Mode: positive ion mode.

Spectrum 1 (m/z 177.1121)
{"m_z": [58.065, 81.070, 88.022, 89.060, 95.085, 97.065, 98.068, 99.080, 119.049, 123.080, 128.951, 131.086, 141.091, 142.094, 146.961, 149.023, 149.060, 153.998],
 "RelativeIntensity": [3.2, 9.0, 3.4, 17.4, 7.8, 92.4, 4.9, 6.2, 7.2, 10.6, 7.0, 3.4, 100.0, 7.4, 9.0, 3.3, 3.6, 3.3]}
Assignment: Ion C8H17O4+, likely [M+H]+ of C8H16O4; structure open. RT = 40 s.
Assigned peaks: 81.070 C6H9+ | 89.060 C4H9O2+ | 95.085 C7H11+ | 97.065 C6H9O+ | 99.080 C6H11O+ | 123.080 C8H11O+ | 141.091 C8H13O2+
Structure candidates for C8H16O4 [M+H]+, most likely first: CC(O)C1(O)CCC(O)OC1C (in silico) 0.18 | 2,3-Dihydropyrenophorolic acid, CC(O)CCC(O)CCC(=O)O 0.04 | something else 0.78

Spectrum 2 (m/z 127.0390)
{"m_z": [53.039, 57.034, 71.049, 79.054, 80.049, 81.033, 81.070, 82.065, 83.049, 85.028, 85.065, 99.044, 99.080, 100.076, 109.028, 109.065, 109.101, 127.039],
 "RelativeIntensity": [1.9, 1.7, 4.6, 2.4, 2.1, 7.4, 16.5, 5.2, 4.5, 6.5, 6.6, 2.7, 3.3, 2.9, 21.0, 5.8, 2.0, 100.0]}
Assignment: Composition C6H7O3+; not identified further. RT = 62 s.
Assigned peaks: 53.039 C4H5+ | 57.034 C3H5O+ | 71.049 C4H7O+ | 81.033 C5H5O+ | 83.049 C5H7O+ | 85.028 C4H5O2+ | 99.044 C5H7O2+ | 109.028 C6H5O2+ | 127.039 precursor

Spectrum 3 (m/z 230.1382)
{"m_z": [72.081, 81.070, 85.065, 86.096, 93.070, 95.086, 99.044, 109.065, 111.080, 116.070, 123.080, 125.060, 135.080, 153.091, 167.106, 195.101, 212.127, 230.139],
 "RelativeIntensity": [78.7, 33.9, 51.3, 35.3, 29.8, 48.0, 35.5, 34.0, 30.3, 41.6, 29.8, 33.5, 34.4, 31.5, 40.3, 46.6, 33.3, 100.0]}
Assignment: Composition C11H20NO4+; not identified further. RT = 62 s.
Assigned peaks: 81.070 C6H9+ | 85.065 C5H9O+ | 93.070 C7H9+ | 95.086 C7H11+ | 99.044 C5H7O2+ | 109.065 C7H9O+ | 111.080 C7H11O+ | 123.080 C8H11O+ | 125.060 C7H9O2+ | 135.080 C9H11O+ | 153.091 C9H13O2+ | 167.106 C10H15O2+ | 195.101 C11H15O3+ | 212.127 C11H18NO3+ | 230.139 precursor

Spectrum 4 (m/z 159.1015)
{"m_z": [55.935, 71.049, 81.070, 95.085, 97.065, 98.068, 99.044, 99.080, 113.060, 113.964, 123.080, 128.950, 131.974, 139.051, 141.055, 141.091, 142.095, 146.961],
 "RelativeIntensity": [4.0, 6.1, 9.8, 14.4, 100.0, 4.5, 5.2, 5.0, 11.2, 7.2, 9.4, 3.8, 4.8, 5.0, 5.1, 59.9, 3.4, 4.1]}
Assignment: Ion C8H15O3+, likely [M+H]+ of C8H14O3; structure open. RT = 40 s.
Assigned peaks: 71.049 C4H7O+ | 81.070 C6H9+ | 95.085 C7H11+ | 97.065 C6H9O+ | 99.044 C5H7O2+ | 99.080 C6H11O+ | 113.060 C6H9O2+ | 123.080 C8H11O+ | 141.091 C8H13O2+

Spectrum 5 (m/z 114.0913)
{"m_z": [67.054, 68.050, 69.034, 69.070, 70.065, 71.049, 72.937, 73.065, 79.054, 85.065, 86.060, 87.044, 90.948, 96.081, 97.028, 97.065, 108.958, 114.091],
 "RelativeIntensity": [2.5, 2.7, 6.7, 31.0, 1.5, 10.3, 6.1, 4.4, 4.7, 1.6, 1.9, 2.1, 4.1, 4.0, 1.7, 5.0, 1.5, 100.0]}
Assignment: Composition C6H12NO+; not identified further. May be an in-source fragment. RT = 39 s.
Assigned peaks: 67.054 C5H7+ | 68.050 C4H6N+ | 69.034 C4H5O+ | 69.070 C5H9+ | 70.065 C4H8N+ | 71.049 C4H7O+ | 73.065 C4H9O+ | 79.054 C6H7+ | 85.065 C5H9O+ | 86.060 C4H8NO+ | 96.081 C6H10N+ | 97.065 C6H9O+ | 114.091 precursor

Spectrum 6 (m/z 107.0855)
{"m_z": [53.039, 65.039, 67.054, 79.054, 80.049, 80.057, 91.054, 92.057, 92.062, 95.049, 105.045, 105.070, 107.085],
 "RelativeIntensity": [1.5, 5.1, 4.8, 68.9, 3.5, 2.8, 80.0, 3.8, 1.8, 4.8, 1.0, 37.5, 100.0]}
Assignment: Composition C8H11+; not identified further. May be an in-source fragment. RT = 51 s.
Assigned peaks: 65.039 C5H5+ | 67.054 C5H7+ | 79.054 C6H7+ | 91.054 C7H7+ | 107.085 precursor

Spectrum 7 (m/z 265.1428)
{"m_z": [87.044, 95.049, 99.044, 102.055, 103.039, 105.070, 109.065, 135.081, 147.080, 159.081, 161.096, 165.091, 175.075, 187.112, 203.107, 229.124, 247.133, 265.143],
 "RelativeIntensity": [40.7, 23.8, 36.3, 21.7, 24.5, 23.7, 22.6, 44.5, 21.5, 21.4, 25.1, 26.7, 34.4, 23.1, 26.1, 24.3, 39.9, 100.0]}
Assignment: Ion C15H21O4+, likely [M+H]+ of C15H20O4; structure open. RT = 44 s.
Assigned peaks: 87.044 C4H7O2+ | 95.049 C6H7O+ | 99.044 C5H7O2+ | 103.039 C4H7O3+ | 105.070 C8H9+ | 109.065 C7H9O+ | 135.081 C9H11O+ | 147.080 C10H11O+ | 159.081 C11H11O+ | 161.096 C11H13O+ | 165.091 C10H13O2+ | 175.075 C11H11O2+ | 187.112 C13H15O+ | 203.107 C13H15O2+ | 247.133 C15H19O3+ | 265.143 precursor

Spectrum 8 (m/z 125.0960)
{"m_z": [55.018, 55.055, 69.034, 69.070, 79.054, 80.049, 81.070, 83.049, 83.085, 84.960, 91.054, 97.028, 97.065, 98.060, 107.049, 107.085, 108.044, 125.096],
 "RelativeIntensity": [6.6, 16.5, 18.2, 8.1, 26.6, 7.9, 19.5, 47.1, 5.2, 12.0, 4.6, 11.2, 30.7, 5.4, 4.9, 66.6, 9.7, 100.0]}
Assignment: Composition C8H13O+; not identified further. May be an in-source fragment. RT = 41 s.
Assigned peaks: 55.018 C3H3O+ | 55.055 C4H7+ | 69.034 C4H5O+ | 69.070 C5H9+ | 79.054 C6H7+ | 81.070 C6H9+ | 83.049 C5H7O+ | 83.085 C6H11+ | 91.054 C7H7+ | 97.065 C6H9O+ | 107.085 C8H11+ | 125.096 precursor

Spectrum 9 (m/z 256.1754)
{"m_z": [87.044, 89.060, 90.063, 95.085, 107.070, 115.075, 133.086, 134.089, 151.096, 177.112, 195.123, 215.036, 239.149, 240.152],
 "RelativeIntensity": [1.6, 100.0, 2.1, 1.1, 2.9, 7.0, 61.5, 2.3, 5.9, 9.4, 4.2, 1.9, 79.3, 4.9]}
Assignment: C10H22O6, seen as [M+NH4]+; assigned to pentaethylene glycol, OCCOCCOCCOCCOCCO. Class: Organooxygen compounds. RT = 44 s.
Assigned peaks: 89.060 C4H9O2+ (*CCOCCO) | 115.075 C6H11O2+ | 133.086 C6H13O3+ (*CCOCCOCCO) | 151.096 C6H15O4+ (*OCCOCCOCCO) | 177.112 C8H17O4+ (*CCOCCOCCOCCO) | 195.123 C8H19O5+ (*OCCOCCOCCOCCO) | 239.149 C10H23O6+
Structure candidates for C10H22O6 [M+NH4]+, most likely first: pentaethylene glycol, OCCOCCOCCOCCOCCO 0.91 | something else 0.09

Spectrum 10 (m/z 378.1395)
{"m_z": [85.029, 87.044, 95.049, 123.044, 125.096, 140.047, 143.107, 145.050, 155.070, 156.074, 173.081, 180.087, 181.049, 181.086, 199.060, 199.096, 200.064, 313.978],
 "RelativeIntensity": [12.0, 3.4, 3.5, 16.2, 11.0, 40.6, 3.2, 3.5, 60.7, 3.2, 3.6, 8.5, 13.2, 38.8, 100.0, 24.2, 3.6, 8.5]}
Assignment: Glucosyringic acid, COc1cc(C(=O)O)cc(OC)c1OC1OC(CO)C(O)C(O)C1O or a close isomer (C15H20O10, [M+NH4]+). Class: Tannins. RT = 46 s.
Assigned peaks: 85.029 C4H5O2+ | 123.044 C7H7O2+ | 125.096 C8H13O+ | 140.047 C7H8O3+• | 155.070 C8H11O3+ | 180.087 C6H14NO5+ | 181.049 C9H9O4+ | 181.086 C10H13O3+ | 199.060 C9H11O5+ | 199.096 C10H15O4+
Structure candidates for C15H20O10 [M+NH4]+, most likely first: Glucosyringic acid, COc1cc(C(=O)O)cc(OC)c1OC1OC(CO)C(O)C(O)C1O 0.35 | Benzoic acid + 1O, 2MeO, O-Hex, COc1cc(C(=O)OC2OC(CO)C(O)C(O)C2O)cc(OC)c1O 0.18 | something else 0.47

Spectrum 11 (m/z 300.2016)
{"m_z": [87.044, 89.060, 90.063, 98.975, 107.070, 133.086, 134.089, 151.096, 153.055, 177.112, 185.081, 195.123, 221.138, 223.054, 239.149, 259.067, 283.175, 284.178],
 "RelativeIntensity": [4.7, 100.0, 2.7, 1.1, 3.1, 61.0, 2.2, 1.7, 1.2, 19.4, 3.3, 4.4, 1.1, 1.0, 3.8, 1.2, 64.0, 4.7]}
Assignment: C12H26O7, seen as [M+NH4]+; assigned to Hexaethylene glycol, OCCOCCOCCOCCOCCOCCO. Class: Organooxygen compounds. RT = 65 s.
Assigned peaks: 87.044 C4H7O2+ | 89.060 C4H9O2+ (*CCOCCO) | 133.086 C6H13O3+ (*CCOCCOCCO) | 195.123 C8H19O5+ (*OCCOCCOCCOCCO) | 283.175 C12H27O7+
Structure candidates for C12H26O7 [M+NH4]+, most likely first: Hexaethylene glycol, OCCOCCOCCOCCOCCOCCO 0.94 | something else 0.06

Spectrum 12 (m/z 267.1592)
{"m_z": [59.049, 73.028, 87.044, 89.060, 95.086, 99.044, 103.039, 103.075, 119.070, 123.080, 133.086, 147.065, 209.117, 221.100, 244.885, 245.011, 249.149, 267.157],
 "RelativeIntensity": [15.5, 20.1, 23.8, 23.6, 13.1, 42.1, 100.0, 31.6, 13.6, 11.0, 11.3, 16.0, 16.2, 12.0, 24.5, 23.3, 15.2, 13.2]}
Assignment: Ion C15H23O4+, likely [M+H]+ of C15H22O4; structure open. RT = 56 s.
Assigned peaks: 59.049 C3H7O+ | 73.028 C3H5O2+ | 87.044 C4H7O2+ | 95.086 C7H11+ | 99.044 C5H7O2+ | 103.039 C4H7O3+ | 103.075 C5H11O2+ | 119.070 C5H11O3+ | 123.080 C8H11O+ | 147.065 C6H11O4+ | 209.117 C12H17O3+ | 249.149 C15H21O3+ | 267.157 precursor

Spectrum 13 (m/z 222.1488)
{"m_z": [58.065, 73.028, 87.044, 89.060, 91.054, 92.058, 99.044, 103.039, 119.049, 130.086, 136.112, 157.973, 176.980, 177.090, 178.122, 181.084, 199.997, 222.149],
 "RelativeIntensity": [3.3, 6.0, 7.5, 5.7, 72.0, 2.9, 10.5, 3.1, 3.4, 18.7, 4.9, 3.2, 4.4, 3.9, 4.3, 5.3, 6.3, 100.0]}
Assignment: Composition C13H20NO2+; not identified further. RT = 43 s.
Assigned peaks: 58.065 C3H8N+ | 73.028 C3H5O2+ | 87.044 C4H7O2+ | 91.054 C7H7+ | 99.044 C5H7O2+ | 119.049 C8H7O+ | 130.086 C6H12NO2+ | 136.112 C9H14N+ | 177.090 C11H13O2+ | 178.122 C11H16NO+ | 222.149 precursor

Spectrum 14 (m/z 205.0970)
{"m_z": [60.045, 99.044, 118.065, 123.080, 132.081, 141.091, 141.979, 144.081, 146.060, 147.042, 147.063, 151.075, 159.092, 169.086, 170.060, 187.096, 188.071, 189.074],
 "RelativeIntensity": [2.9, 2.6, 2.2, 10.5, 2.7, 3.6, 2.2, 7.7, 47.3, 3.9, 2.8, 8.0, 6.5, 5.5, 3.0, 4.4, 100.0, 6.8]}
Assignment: Formula C11H12N2O2, ion [M+H]+. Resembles Tryptophan (NC(Cc1c[nH]c2ccccc12)C(=O)O) but not peak for peak; possibly an isomer. Ambiguous: O=C(O)CNCc1c[nH]c2ccccc12 fits too. Compound class: Organoheterocyclic compounds / Indoles and derivatives. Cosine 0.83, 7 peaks. RT = 54 s.
Assigned peaks: 118.065 C8H8N+ | 132.081 C9H10N+ | 144.081 C10H10N+ | 146.060 C9H8NO+ | 159.092 C10H11N2+ | 170.060 C11H8NO+ | 188.071 C11H10NO2+

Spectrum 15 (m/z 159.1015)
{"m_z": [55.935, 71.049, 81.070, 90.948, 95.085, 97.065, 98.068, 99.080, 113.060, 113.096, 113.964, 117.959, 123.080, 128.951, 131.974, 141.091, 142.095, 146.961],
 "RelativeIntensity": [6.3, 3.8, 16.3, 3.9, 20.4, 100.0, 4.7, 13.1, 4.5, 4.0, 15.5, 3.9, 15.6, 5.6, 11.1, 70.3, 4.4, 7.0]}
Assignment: Ion C8H15O3+, likely [M+H]+ of C8H14O3; structure open. RT = 61 s.
Assigned peaks: 81.070 C6H9+ | 95.085 C7H11+ | 97.065 C6H9O+ | 99.080 C6H11O+ | 113.060 C6H9O2+ | 123.080 C8H11O+ | 141.091 C8H13O2+

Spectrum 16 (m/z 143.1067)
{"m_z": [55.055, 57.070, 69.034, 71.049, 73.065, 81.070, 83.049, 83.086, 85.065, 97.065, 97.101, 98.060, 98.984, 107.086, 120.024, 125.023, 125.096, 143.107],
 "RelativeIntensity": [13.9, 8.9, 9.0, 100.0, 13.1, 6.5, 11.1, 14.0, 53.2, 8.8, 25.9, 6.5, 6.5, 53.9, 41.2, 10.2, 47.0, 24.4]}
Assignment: Composition C8H15O2+; not identified further. RT = 58 s.
Assigned peaks: 55.055 C4H7+ | 57.070 C4H9+ | 69.034 C4H5O+ | 71.049 C4H7O+ | 73.065 C4H9O+ | 81.070 C6H9+ | 83.049 C5H7O+ | 83.086 C6H11+ | 85.065 C5H9O+ | 97.065 C6H9O+ | 97.101 C7H13+ | 107.086 C8H11+ | 125.096 C8H13O+ | 143.107 precursor

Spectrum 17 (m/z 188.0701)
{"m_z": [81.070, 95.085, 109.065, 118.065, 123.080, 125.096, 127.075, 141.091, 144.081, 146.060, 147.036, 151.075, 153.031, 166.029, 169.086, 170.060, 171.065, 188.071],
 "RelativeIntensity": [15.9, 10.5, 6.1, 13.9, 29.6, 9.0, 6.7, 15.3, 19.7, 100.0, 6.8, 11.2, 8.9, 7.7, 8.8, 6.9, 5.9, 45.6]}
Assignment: Composition C11H10NO2+; not identified further. RT = 50 s.
Assigned peaks: 118.065 C8H8N+ | 144.081 C10H10N+ | 146.060 C9H8NO+ | 170.060 C11H8NO+ | 188.071 precursor

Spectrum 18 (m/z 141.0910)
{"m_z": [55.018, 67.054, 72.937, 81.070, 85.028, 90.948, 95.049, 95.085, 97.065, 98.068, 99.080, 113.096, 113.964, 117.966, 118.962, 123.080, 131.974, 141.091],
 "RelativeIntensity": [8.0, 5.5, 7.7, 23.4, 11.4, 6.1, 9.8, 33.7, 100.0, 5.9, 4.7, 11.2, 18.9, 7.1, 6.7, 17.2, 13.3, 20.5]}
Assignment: Composition C8H13O2+; not identified further. RT = 66 s.
Assigned peaks: 55.018 C3H3O+ | 67.054 C5H7+ | 81.070 C6H9+ | 85.028 C4H5O2+ | 95.049 C6H7O+ | 95.085 C7H11+ | 97.065 C6H9O+ | 99.080 C6H11O+ | 113.096 C7H13O+ | 123.080 C8H11O+ | 141.091 precursor
Structure candidates, most likely first: 3-(oxan-2-yl)propanoic acid, O=C(O)CCC1CCCCO1 as [M+H-H2O]+ 0.08 | Dimedone, CC1(C)CC(=O)CC(=O)C1 as [M+H]+ 0.08 | 5-(1-hydroxy-2-methylpropyl)oxolan-2-one, CC(C)C(O)C1CCC(=O)O1 as [M+H-H2O]+ 0.06 | something else 0.78

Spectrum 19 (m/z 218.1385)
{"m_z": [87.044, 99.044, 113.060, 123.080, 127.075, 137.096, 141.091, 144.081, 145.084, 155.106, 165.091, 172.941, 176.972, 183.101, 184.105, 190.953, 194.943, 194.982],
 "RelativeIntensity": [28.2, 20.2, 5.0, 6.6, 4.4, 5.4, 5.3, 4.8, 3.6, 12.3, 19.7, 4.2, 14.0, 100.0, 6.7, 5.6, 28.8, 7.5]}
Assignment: Ion C10H20NO4+, likely [M+NH4]+ of C10H16O4; structure open. RT = 68 s.
Assigned peaks: 87.044 C4H7O2+ | 99.044 C5H7O2+ | 113.060 C6H9O2+ | 123.080 C8H11O+ | 127.075 C7H11O2+ | 137.096 C9H13O+ | 141.091 C8H13O2+ | 155.106 C9H15O2+ | 165.091 C10H13O2+ | 183.101 C10H15O3+

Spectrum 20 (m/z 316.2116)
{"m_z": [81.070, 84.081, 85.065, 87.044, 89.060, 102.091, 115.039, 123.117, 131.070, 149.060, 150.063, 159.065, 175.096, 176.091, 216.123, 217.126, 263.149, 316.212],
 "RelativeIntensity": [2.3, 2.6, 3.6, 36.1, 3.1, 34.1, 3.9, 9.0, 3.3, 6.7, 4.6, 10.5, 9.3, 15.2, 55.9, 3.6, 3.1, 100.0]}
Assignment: Ion C16H30NO5+, likely [M+H]+ of C16H29NO5; structure open. RT = 71 s.
Assigned peaks: 81.070 C6H9+ | 84.081 C5H10N+ | 85.065 C5H9O+ | 87.044 C4H7O2+ | 89.060 C4H9O2+ | 102.091 C5H12NO+ | 115.039 C5H7O3+ | 123.117 C9H15+ | 131.070 C6H11O3+ | 149.060 C9H9O2+ | 159.065 C7H11O4+ | 175.096 C8H15O4+ | 176.091 C7H14NO4+ | 216.123 C10H18NO4+ | 316.212 precursor
Structure candidates for C16H29NO5 [M+H]+, most likely first: COC(=O)CCC(=O)OCCN1C(C)(C)CC(O)CC1(C)C 0.49 | C=C(CC(=O)OC)OOCCN1C(C)(C)CC(O)CC1(C)C 0.06 | COC(=O)CCC(=O)OCCN1C(C)(C)CCC(O)C1(C)C 0.03 | something else 0.42

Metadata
Source given for the study: built environment
Acquired on: Q Exactive
Run details: extract: 50% ethanol; surface location: floor_addIfOfficeOrLab; method: C18 positive ESI Q Exactive Plus; material: metal surface swab; setting: teaching building
Dataset: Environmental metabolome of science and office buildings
